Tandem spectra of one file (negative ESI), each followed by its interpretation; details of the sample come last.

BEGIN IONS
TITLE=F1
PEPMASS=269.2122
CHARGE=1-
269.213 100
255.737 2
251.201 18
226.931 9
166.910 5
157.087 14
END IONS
Composition C16H29O3-; not identified further. Estimated probability 0.99. CE 27.5.
Peak formulas, by exact mass: 157.087 C8H13O3- loss of C8H16; 251.201 C16H27O2- loss of H2O; 269.213 precursor

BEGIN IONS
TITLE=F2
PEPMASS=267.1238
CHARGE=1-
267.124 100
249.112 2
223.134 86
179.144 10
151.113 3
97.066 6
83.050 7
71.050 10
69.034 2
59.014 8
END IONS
Composition C14H19O5-; not identified further. Estimated probability 1.00. CE 27.5.
Peak formulas, by exact mass: 59.014 C2H3O2-; 71.050 C4H7O- loss of C10H12O4; 83.050 C5H7O- loss of C9H12O4; 97.066 C6H9O- loss of C8H10O4; 179.144 C12H19O- loss of C2O4; 223.134 C13H19O3- loss of CO2; 267.124 precursor

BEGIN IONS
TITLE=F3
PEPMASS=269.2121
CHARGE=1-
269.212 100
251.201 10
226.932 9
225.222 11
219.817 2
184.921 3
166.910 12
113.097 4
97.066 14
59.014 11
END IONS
Composition C16H29O3-; not identified further. Estimated probability 0.97. CE 27.5.
Peak formulas, by exact mass: 59.014 C2H3O2-; 97.066 C6H9O- loss of C10H20O2; 113.097 C7H13O- loss of C9H16O2; 225.222 C15H29O- loss of CO2; 269.212 precursor

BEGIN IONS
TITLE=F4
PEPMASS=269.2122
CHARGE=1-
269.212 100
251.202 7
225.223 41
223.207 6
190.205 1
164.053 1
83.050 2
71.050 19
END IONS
Composition C16H29O3-; not identified further. Estimated probability 1.00. CE 27.5.
Peak formulas, by exact mass: 71.050 C4H7O- loss of C12H22O2; 83.050 C5H7O- loss of C11H22O2; 223.207 C15H27O- loss of CH2O2; 225.223 C15H29O- loss of CO2; 251.202 C16H27O2- loss of H2O; 269.212 precursor

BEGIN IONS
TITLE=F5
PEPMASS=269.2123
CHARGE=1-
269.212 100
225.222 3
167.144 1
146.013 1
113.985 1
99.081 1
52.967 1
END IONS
Composition C16H29O3-; not identified further. Estimated probability 0.98. CE 27.5.
Peak formulas, by exact mass: 99.081 C6H11O- loss of C10H18O2; 167.144 C11H19O- loss of C5H10O2; 225.222 C15H29O- loss of CO2; 269.212 precursor

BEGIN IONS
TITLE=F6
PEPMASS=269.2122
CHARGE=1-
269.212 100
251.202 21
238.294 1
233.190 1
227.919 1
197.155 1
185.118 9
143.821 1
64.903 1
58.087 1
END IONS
Composition C16H29O3-; not identified further. Estimated probability 0.98. CE 27.5.
Peak formulas, by exact mass: 185.118 C10H17O3- loss of C6H12; 197.155 C12H21O2- loss of C4H8O; 251.202 C16H27O2- loss of H2O; 269.212 precursor

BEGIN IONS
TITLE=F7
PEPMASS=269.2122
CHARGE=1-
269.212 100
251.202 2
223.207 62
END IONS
Composition C16H29O3-; not identified further. Estimated probability 1.00. CE 27.5.
Peak formulas, by exact mass: 223.207 C15H27O- loss of CH2O2; 269.212 precursor

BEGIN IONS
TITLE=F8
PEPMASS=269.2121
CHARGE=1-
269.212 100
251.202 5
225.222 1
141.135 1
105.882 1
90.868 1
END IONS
Composition C16H29O3-; not identified further. Estimated probability 1.00. CE 27.5.
Peak formulas, by exact mass: 225.222 C15H29O- loss of CO2; 251.202 C16H27O2- loss of H2O; 269.212 precursor

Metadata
Study organism: Selaginella moellendorffii
MS platform: Q Exactive
Data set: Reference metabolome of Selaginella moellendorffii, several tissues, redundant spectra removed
